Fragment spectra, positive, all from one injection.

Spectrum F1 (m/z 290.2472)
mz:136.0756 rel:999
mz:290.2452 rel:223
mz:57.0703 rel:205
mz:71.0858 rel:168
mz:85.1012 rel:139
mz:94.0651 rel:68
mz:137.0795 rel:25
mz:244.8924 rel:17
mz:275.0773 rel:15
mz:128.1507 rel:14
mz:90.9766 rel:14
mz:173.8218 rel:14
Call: Ion C19H32NO+, likely [M+H]+ of C19H31NO; structure open. Observed at 7.3 min.
Fragment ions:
290.2452 precursor
136.0756 C8H10NO+
94.0651 C6H8N+
85.1012 C6H13+
71.0858 C5H11+
57.0703 C4H9+

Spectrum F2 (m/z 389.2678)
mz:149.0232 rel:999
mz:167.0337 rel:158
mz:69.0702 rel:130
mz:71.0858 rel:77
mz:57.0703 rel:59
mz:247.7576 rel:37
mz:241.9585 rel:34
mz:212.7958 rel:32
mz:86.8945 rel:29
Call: Composition C24H37O4+; not identified further. Likely class: Benzene and substituted derivatives. Observed at 8.0 min.
Fragment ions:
167.0337 C8H7O4+
149.0232 C8H5O3+
71.0858 C5H11+
69.0702 C5H9+
57.0703 C4H9+

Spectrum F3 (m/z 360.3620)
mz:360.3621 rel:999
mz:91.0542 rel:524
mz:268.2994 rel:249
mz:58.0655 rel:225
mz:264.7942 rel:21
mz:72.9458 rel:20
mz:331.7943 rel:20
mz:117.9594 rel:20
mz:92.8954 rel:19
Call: Composition C25H46N+; not identified further. Observed at 7.7 min.
Fragment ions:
360.3621 precursor
268.2994 C18H38N+ (loss of C7H8)
91.0542 C7H7+
58.0655 C3H8N+

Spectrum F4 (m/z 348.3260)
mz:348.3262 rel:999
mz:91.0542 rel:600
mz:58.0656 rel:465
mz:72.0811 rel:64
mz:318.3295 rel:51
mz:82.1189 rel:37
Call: Composition C23H42NO+; not identified further. Likely class: Benzene and substituted derivatives. Observed at 6.0 min.
Fragment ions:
348.3262 precursor
91.0542 C7H7+
72.0811 C4H10N+
58.0656 C3H8N+

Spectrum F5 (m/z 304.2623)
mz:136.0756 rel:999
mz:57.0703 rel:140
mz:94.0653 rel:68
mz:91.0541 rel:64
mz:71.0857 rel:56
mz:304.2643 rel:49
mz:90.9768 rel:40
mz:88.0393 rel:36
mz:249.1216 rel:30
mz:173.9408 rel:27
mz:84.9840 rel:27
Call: Composition C20H34NO+; not identified further. Observed at 7.1 min.
Fragment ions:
304.2643 precursor
136.0756 C8H10NO+
94.0653 C6H8N+
91.0541 C7H7+
71.0857 C5H11+
57.0703 C4H9+
Possible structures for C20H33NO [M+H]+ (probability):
N-(4-dodecylphenyl)acetamide, CCCCCCCCCCCCc1ccc(NC(C)=O)cc1 (0.10)
other (0.90)

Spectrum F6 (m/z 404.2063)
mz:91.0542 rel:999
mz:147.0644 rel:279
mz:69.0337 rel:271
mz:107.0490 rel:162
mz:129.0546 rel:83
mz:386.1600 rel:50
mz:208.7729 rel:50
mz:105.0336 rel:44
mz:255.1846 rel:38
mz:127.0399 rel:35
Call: Composition C22H30NO6+; not identified further. Observed at 4.4 min.
Fragment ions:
147.0644 C6H11O4+
129.0546 C6H9O3+
107.0490 C7H7O+
105.0336 C7H5O+
91.0542 C7H7+
69.0337 C4H5O+

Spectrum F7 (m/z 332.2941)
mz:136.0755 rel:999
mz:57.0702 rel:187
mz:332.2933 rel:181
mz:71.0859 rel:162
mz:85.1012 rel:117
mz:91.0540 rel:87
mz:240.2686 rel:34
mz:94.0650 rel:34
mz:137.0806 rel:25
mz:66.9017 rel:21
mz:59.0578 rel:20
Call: Ion C22H38NO+, likely [M+H]+ of C22H37NO; structure open. Observed at 8.2 min.
Fragment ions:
332.2933 precursor
136.0755 C8H10NO+
91.0540 C7H7+
85.1012 C6H13+
71.0859 C5H11+
57.0702 C4H9+

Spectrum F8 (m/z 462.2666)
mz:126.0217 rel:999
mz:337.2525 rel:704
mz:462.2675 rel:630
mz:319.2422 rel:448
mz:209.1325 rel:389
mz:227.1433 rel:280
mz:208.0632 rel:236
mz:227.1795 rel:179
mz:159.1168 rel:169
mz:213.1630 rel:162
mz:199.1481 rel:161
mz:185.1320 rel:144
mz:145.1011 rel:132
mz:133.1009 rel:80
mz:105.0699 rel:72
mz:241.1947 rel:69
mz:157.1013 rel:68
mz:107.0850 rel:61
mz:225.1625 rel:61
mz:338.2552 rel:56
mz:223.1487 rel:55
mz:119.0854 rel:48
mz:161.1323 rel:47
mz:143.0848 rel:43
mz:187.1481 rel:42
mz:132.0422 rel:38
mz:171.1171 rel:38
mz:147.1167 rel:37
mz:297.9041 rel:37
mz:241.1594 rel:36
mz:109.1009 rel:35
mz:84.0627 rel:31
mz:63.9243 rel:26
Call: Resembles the [M+H-2H2O]+ spectrum of Taurodeoxycholic acid (CC(CCC(=O)NCCS(=O)(=O)O)C1CCC2C3CCC4CC(O)CCC4(C)C3CC(O)C12C, m/z 464.2829); the precursor differs by -H2. That gives C26H40NO4S+. The scaffold is a hypothesis. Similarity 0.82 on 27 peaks. Observed at 4.3 min.
Fragment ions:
462.2675 precursor
337.2525 C24H33O+
319.2422 C24H31+
241.1947 C18H25+
241.1594 C17H21O+
227.1795 C17H23+
227.1433 C16H19O+
223.1487 C17H19+
213.1630 C16H21+
209.1325 C16H17+
208.0632 C7H14NO4S+
199.1481 C15H19+
187.1481 C14H19+
185.1320 C14H17+
171.1171 C13H15+
161.1323 C12H17+
159.1168 C12H15+
157.1013 C12H13+
147.1167 C11H15+
145.1011 C11H13+
143.0848 C11H11+
133.1009 C10H13+
126.0217 C2H8NO3S+
119.0854 C9H11+
109.1009 C8H13+
107.0850 C8H11+
105.0699 C8H9+

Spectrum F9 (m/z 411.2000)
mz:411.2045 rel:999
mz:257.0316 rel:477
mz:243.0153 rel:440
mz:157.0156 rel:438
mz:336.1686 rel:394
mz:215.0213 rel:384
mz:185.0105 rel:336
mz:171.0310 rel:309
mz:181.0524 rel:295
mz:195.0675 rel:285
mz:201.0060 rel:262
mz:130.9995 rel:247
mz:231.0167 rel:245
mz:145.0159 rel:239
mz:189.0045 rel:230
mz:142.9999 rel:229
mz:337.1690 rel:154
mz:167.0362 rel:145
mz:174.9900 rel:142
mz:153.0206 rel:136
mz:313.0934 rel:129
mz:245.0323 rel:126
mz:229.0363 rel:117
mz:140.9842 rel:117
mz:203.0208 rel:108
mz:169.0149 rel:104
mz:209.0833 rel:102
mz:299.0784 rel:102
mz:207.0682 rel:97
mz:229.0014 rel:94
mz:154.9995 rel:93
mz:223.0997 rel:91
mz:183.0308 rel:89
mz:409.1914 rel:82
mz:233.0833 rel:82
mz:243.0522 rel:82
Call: Not annotated. Observed at 7.4 min.

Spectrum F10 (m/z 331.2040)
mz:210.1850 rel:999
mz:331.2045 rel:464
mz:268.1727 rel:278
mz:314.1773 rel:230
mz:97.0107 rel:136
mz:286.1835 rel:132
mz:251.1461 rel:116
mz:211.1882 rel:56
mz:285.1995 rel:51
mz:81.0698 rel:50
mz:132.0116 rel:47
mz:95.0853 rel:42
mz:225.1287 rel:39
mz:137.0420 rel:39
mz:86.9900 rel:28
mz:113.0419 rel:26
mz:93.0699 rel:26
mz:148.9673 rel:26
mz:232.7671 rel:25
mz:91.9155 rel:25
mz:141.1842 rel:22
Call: Composition C16H31N2O3S+; not identified further. Likely class: Carboxylic acids and derivatives. Observed at 3.7 min.
Fragment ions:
331.2045 precursor
314.1773 C16H28NO3S+ (loss of NH3)
286.1835 C15H28NO2S+ (loss of CH3NO)
285.1995 C15H29N2OS+ (loss of CH2O2)
268.1727 C15H26NOS+ (loss of CH5NO2)
251.1461 C15H23OS+ (loss of CH8N2O2)
210.1850 C13H24NO+
132.0116 C4H6NO2S+
97.0107 C5H5S+
95.0853 C7H11+
81.0698 C6H9+

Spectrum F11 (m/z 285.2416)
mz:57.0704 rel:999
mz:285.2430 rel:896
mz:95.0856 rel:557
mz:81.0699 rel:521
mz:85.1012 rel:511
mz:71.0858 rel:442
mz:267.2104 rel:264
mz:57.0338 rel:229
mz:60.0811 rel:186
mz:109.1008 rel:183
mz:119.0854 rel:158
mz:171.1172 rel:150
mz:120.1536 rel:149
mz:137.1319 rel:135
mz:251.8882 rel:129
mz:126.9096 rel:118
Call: Composition C17H33O3+; not identified further. Observed at 7.0 min.
Fragment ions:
285.2430 precursor
137.1319 C10H17+
119.0854 C9H11+
109.1008 C8H13+
95.0856 C7H11+
85.1012 C6H13+
81.0699 C6H9+
71.0858 C5H11+
57.0704 C4H9+
57.0338 C3H5O+

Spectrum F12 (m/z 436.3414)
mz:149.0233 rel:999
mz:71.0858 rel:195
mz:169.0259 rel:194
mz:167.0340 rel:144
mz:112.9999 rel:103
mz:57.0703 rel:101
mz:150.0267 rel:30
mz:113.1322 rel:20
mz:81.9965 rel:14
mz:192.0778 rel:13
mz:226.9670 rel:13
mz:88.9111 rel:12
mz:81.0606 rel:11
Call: Ion C26H46NO4+, likely [M+NH4]+ of C26H42O4; structure open. Observed at 9.0 min.
Fragment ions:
167.0340 C8H7O4+
149.0233 C8H5O3+
71.0858 C5H11+
57.0703 C4H9+
Possible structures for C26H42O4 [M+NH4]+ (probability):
Dinonyl phthalate, CCCCCCCCCOC(=O)c1ccccc1C(=O)OCCCCCCCCC (0.11)
Octyl decyl phthalate, CCCCCCCCCCOC(=O)c1ccccc1C(=O)OCCCCCCCC (0.05)
1-O-heptyl 2-O-undecyl benzene-1,2-dicarboxylate, CCCCCCCCCCCOC(=O)c1ccccc1C(=O)OCCCCCCC (0.04)
bis(2-ethylheptyl) benzene-1,2-dicarboxylate, CCCCCC(CC)COC(=O)c1ccccc1C(=O)OCC(CC)CCCCC (0.03)
other (0.77)

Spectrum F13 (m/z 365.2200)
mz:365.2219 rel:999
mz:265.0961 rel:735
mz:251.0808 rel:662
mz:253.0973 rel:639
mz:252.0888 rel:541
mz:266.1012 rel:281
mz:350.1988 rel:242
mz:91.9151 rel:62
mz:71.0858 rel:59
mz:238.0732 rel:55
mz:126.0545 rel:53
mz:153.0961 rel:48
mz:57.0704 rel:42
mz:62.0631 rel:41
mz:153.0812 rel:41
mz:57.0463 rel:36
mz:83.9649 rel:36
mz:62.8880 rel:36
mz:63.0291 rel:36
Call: Ion C23H29N2O2+, likely [M+H]+ of C23H28N2O2; structure open. Likely class: Anthracenes. Observed at 8.4 min.
Fragment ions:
365.2219 precursor
350.1988 C22H26N2O2+•
265.0961 C16H13N2O2+
253.0973 C15H13N2O2+
252.0888 C15H12N2O2+•
251.0808 C15H11N2O2+
126.0545 C6H8NO2+
71.0858 C5H11+
57.0704 C4H9+
Possible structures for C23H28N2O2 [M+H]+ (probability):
1-(methylamino)-4-(octylamino)anthracene-9,10-dione, CCCCCCCCNc1ccc(NC)c2c1C(=O)c1ccccc1C2=O (0.47)
1-(2-ethylhexylamino)-4-(methylamino)anthracene-9,10-dione, CCCCC(CC)CNc1ccc(NC)c2c1C(=O)c1ccccc1C2=O (0.18)
other (0.35)

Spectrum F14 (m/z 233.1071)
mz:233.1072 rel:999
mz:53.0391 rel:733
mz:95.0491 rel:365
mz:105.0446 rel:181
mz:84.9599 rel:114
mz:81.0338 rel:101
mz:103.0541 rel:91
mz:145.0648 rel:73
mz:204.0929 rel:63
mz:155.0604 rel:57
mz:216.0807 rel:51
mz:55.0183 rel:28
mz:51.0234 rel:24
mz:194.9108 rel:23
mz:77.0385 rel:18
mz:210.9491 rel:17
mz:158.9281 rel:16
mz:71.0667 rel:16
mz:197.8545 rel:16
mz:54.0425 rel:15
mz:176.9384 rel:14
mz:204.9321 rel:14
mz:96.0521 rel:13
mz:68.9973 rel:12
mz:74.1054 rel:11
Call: Ion C16H13N2+, likely [M+H]+ of C16H12N2; structure open. Observed at 5.9 min.
Fragment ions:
233.1072 precursor
216.0807 C16H10N+ (loss of NH3)
155.0604 C10H7N2+ (loss of C6H6)
105.0446 C6H5N2+
103.0541 C8H7+
53.0391 C4H5+

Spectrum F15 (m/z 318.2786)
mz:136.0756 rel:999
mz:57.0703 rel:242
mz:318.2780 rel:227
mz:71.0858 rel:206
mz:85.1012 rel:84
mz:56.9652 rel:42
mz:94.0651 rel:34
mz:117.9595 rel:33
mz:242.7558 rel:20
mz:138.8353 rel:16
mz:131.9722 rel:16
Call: Composition C21H36NO+; not identified further. Observed at 7.9 min.
Fragment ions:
318.2780 precursor
136.0756 C8H10NO+
85.1012 C6H13+
71.0858 C5H11+
57.0703 C4H9+

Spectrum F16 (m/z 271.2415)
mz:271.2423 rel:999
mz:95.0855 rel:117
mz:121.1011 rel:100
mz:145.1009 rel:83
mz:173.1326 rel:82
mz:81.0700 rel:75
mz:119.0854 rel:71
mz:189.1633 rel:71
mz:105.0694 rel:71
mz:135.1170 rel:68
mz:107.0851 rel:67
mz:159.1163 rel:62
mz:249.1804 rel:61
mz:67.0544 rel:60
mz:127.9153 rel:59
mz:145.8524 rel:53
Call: Composition C20H31+; not identified further. Observed at 7.7 min.
Fragment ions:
271.2423 precursor
189.1633 C14H21+ (loss of C6H10)
173.1326 C13H17+ (loss of C7H14)
159.1163 C12H15+
145.1009 C11H13+
135.1170 C10H15+
121.1011 C9H13+
119.0854 C9H11+
107.0851 C8H11+
105.0694 C8H9+
95.0855 C7H11+
81.0700 C6H9+
67.0544 C5H7+

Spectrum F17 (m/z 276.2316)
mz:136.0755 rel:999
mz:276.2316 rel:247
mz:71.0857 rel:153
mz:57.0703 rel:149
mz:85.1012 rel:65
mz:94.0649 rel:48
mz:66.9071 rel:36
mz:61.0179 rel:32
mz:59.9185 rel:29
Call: Ion C18H30NO+, likely [M+H]+ of C18H29NO; structure open. Observed at 7.0 min.
Fragment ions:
276.2316 precursor
136.0755 C8H10NO+
94.0649 C6H8N+
85.1012 C6H13+
71.0857 C5H11+
57.0703 C4H9+

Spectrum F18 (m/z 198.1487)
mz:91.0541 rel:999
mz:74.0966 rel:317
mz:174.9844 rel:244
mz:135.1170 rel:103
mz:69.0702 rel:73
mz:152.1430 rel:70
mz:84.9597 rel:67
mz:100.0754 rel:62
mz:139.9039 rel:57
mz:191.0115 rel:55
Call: Composition C11H20NO2+; not identified further. Observed at 3.5 min.
Fragment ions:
152.1430 C10H18N+ (loss of CH2O2)
135.1170 C10H15+ (loss of CH5NO2)
100.0754 C5H10NO+ (loss of C6H10O)
91.0541 C7H7+
74.0966 C4H12N+
69.0702 C5H9+

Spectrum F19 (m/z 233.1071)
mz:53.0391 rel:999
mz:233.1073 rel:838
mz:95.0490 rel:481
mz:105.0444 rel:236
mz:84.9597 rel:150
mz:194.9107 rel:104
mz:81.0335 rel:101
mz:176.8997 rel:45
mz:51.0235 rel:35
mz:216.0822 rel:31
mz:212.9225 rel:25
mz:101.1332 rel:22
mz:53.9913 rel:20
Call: Ion C16H13N2+, likely [M+H]+ of C16H12N2; structure open. Observed at 7.3 min.
Fragment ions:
233.1073 precursor
105.0444 C6H5N2+
53.0391 C4H5+

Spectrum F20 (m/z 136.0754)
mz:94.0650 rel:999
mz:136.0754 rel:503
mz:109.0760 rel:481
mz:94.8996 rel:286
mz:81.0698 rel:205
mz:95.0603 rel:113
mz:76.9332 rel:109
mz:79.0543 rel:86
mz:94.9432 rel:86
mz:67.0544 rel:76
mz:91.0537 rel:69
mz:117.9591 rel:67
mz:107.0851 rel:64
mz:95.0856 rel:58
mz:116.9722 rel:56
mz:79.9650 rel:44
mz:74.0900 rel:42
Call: Composition C8H10NO+; not identified further. Observed at 7.2 min.
Fragment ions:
136.0754 precursor
94.0650 C6H8N+ (loss of C2H2O)
91.0537 C7H7+ (loss of CH3NO)
81.0698 C6H9+ (loss of C2HNO)
79.0543 C6H7+ (loss of C2H3NO)
67.0544 C5H7+ (loss of C3H3NO)

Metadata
Sample origin: Mus musculus
MS platform: Q Exactive
Preparation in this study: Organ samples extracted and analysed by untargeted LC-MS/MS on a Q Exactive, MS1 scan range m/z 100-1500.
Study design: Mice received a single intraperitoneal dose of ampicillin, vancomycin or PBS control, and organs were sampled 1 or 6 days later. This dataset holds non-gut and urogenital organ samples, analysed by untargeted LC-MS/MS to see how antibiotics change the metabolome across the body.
Sex: female
Material: lung
Title: ABX 3D Mouse Plates 22-28
